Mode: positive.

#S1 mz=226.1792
43.054	20	C3H7+
55.055	51	C4H7+
57.034	13	C3H5O+
57.070	81	C4H9+
67.055	62	C5H7+
69.070	61	C5H9+
73.040	25
79.052	23
81.070	100	C6H9+
83.085	32	C6H11+
84.079	12	C5H10N+
85.062	4
91.053	7
93.064	6
95.049	21	C6H7O+
95.086	77	C7H11+
97.026	21
97.063	34
97.100	16
101.057	12
105.032	10
105.071	25
107.083	24
109.063	9	C7H9O+
111.082	8	C7H11O+
119.085	37	C9H11+
119.107	7	C6H15O2+
121.100	19
132.093	39
145.097	4
147.115	12	C11H15+
163.110	24
166.093	18
180.170	12
182.092	6
208.862	13
The ion is C13H24NO2+. tR 6549 s.

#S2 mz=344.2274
45.034	86	C2H5O+
45.045	38
59.060	7
73.063	5
88.075	7
89.060	100	C4H9O2+ from *CCOCCO
89.105	1
99.043	5	C5H7O2+
100.112	7
106.089	7
109.102	6	C8H13+
127.109	3
131.069	3
131.145	1
133.085	39	C6H13O3+ from *CCOCCOCCO
134.088	2
135.097	2
137.034	4
177.110	7
181.119	1
210.179	4
214.114	3
221.176	3
227.126	1
227.206	3
238.178	5
242.144	3
249.145	2
326.304	2
327.199	4	C14H31O8+
heptaethylene glycol, OCCOCCOCCOCCOCCOCCOCCO; C14H30O8, [M+NH4]+. No standard was run. Likely class: Organooxygen compounds. tR 6552 s.
Candidates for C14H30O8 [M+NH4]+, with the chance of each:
  heptaethylene glycol, OCCOCCOCCOCCOCCOCCOCCO: 0.95
  other: 0.05

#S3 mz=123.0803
41.039	10	C3H5+
43.019	51	C2H3O+
43.046	1
55.017	32	C3H3O+
55.053	31	C4H7+
67.054	26	C5H7+
69.070	23	C5H9+
77.038	53	C6H5+
78.032	8
79.053	14
81.044	6
81.069	27	C6H9+
94.065	17
95.069	7
96.040	11
105.069	5	C8H9+
108.053	6
123.080	100	precursor
The ion is C8H11O+. tR 6560 s.

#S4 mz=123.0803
41.038	5	C3H5+
43.018	18	C2H3O+
43.054	11	C3H7+
53.036	7
55.055	9	C4H7+
67.055	22	C5H7+
67.078	1
69.070	12	C5H9+
77.038	8	C6H5+
78.032	7
79.053	10	C6H7+
81.071	31	C6H9+
81.103	2
94.050	10
106.053	17
106.065	23
108.076	6
117.084	12
123.079	100	precursor
The ion is C8H11O+. tR 6562 s.

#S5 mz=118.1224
41.039	3
42.033	3
44.050	100	C2H6N+
45.034	51	C2H5O+
46.065	8	C2H8N+
56.941	1
58.066	40	C3H8N+
59.073	46
62.927	1
70.063	2
72.081	93	C4H10N+
74.097	36	C4H12N+
89.041	1
91.052	3
92.056	2
100.112	81	C6H14N+
118.122	36	precursor
[M+H]+ of N,N-Diethylethanolamine (C6H15NO); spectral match. CCN(CC)CCO. tR 6563 s.

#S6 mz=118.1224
42.034	3
44.050	100	C2H6N+
45.034	35	C2H5O+
46.066	11	C2H8N+
55.041	4
58.065	32	C3H8N+
59.073	41
62.930	1
70.062	3
72.081	74	C4H10N+
74.097	35	C4H12N+
88.076	6
92.058	2
100.112	61	C6H14N+
118.123	34	precursor
Putatively N,N-Diethylethanolamine (C6H15NO, [M+H]+): CCN(CC)CCO. tR 6565 s.

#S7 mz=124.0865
42.034	55	C2H4N+
58.066	2
59.061	2
66.033	2
79.054	2
82.067	1
83.060	57	C4H7N2+
84.044	2
104.053	2
107.060	17	C6H7N2+
124.087	100	precursor
The ion is C6H10N3+. tR 6566 s.

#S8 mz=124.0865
41.038	2
42.035	73	C2H4N+
66.033	5	C4H4N+
68.058	2
81.057	3
81.069	4
83.060	52	C4H7N2+
107.060	10	C6H7N2+
124.087	100	precursor
The ion is C6H10N3+. Possibly formed in the source. tR 6567 s.

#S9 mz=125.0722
41.039	10	C3H5+
42.034	97	C2H4N+
43.018	31	C2H3O+
53.037	6
66.034	4	C4H4N+
83.059	10
84.044	100	C4H6NO+
84.064	13
108.068	11
108.079	7
109.077	3
115.067	2
125.072	58	precursor
The ion is C6H9N2O+. tR 6570 s.

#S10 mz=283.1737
45.034	100	C2H5O+
45.071	1
73.040	4
83.083	2
87.045	2
89.059	42	C4H9O2+
133.086	12	C6H13O3+
139.074	5	C8H11O2+
141.102	3
149.093	4
160.081	2
163.147	2
174.096	3
177.086	14
209.065	2
238.213	2
266.044	2
266.288	1
Hexaethylene glycol, OCCOCCOCCOCCOCCOCCO or a close isomer (C12H26O7, [M+H]+). Likely class: Organooxygen compounds. tR 6572 s.
Candidates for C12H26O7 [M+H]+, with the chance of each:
  Hexaethylene glycol, OCCOCCOCCOCCOCCOCCO: 0.47
  other: 0.53

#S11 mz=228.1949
43.054	18	C3H7+
55.055	27	C4H7+
60.078	4
67.054	38	C5H7+
67.079	2
69.071	16	C5H9+
71.051	5
81.070	66	C6H9+
83.084	17	C6H11+
86.106	12
91.053	18
95.086	100	C7H11+
107.084	17
109.101	58	C8H13+
109.145	2
133.095	5
185.043	5
The ion is C13H26NO2+. tR 6574 s.

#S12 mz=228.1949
41.039	23	C3H5+
43.018	7	C2H3O+
55.054	100	C4H7+
62.061	24	C2H8NO+
67.055	36	C5H7+
69.069	24	C5H9+
71.086	12	C5H11+
81.071	61	C6H9+
83.082	5
85.065	11	C5H9O+
87.077	12
93.070	4	C7H9+
95.086	56	C7H11+
100.074	14
108.043	19
109.100	47
113.095	3
116.069	13
119.084	26
150.138	5
175.144	11
188.032	12
193.154	11
193.192	1
The ion is C13H26NO2+. tR 6575 s.
Candidates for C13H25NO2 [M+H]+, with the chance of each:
  13-aminotridec-8-enoic acid, NCCCCC=CCCCCCCC(=O)O: 0.18
  other: 0.82

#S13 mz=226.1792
41.038	8	C3H5+
43.055	19	C3H7+
55.054	43	C4H7+
56.051	17
67.053	31
69.068	11
72.046	10
81.025	6
81.070	100	C6H9+
81.103	4
83.049	17	C5H7O+
83.086	29	C6H11+
86.058	6
91.055	13	C7H7+
93.068	20
95.086	43	C7H11+
95.115	2
96.078	14
97.101	8	C7H13+
100.077	9
105.068	11
107.083	10
109.101	19	C8H13+
122.101	20
123.116	4	C9H15+
125.096	22	C8H13O+
128.105	24
128.155	1
131.086	6	C10H11+
134.100	11
136.070	11
137.094	13
137.131	17	C10H17+
163.150	22
173.131	5
The ion is C13H24NO2+. tR 6586 s.

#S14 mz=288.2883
42.034	8
43.054	11	C3H7+
45.045	8
57.070	13	C4H9+
71.086	11	C5H11+
73.028	2	C3H5O2+
85.100	7	C6H13+
88.075	10
91.052	3
95.086	17	C7H11+
102.090	9
105.070	3
106.086	32
143.015	6
153.091	2
165.086	3
207.169	9
207.222	1
230.248	7	C14H32NO+
288.287	100	precursor
The ion is C17H38NO2+. tR 6595 s.

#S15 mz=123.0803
42.033	9
43.019	47	C2H3O+
55.053	11	C4H7+
67.055	56	C5H7+
69.031	4
77.038	61	C6H5+
79.054	87	C6H7+
80.059	8
81.069	36	C6H9+
81.103	1
82.055	28
82.088	2
95.062	18
95.082	5
107.062	16
108.057	65
121.036	8
123.080	100	precursor
The ion is C8H11O+. tR 6595 s.

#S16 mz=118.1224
44.050	100	C2H6N+
45.034	36	C2H5O+
46.067	7
58.065	31	C3H8N+
59.073	32
70.066	1	C4H8N+
72.082	68	C4H10N+
74.096	13	C4H12N+
88.039	2
91.054	2
100.112	47	C6H14N+
118.122	21	precursor
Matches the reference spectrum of N,N-Diethylethanolamine. Formula C6H15NO, ion [M+H]+, structure CCN(CC)CCO. tR 6596 s.

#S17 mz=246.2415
41.038	9	C3H5+
41.060	1
43.054	19	C3H7+
57.068	6
73.028	9	C3H5O2+
88.076	31
88.110	1
102.089	5
106.087	9
124.089	2
150.085	5
188.122	6
188.159	1
228.233	9	C14H30NO+
228.271	1
246.241	100	precursor
The ion is C14H32NO2+. Likely class: Fatty Acyls. tR 6597 s.

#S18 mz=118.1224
44.050	100	C2H6N+
45.034	27	C2H5O+
46.065	10	C2H8N+
56.050	6	C3H6N+
58.065	23	C3H8N+
59.073	37
70.065	7	C4H8N+
72.081	82	C4H10N+
74.096	24	C4H12N+
85.052	4
86.093	3
90.088	4
100.112	60	C6H14N+
116.055	2
118.123	33	precursor
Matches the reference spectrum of N,N-Diethylethanolamine. Formula C6H15NO, ion [M+H]+, structure CCN(CC)CCO. Belongs to Organic nitrogen compounds > Organonitrogen compounds. tR 6598 s.

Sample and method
Source: Homo sapiens
MS platform: 6545 Q-TOF LC/MS
Project: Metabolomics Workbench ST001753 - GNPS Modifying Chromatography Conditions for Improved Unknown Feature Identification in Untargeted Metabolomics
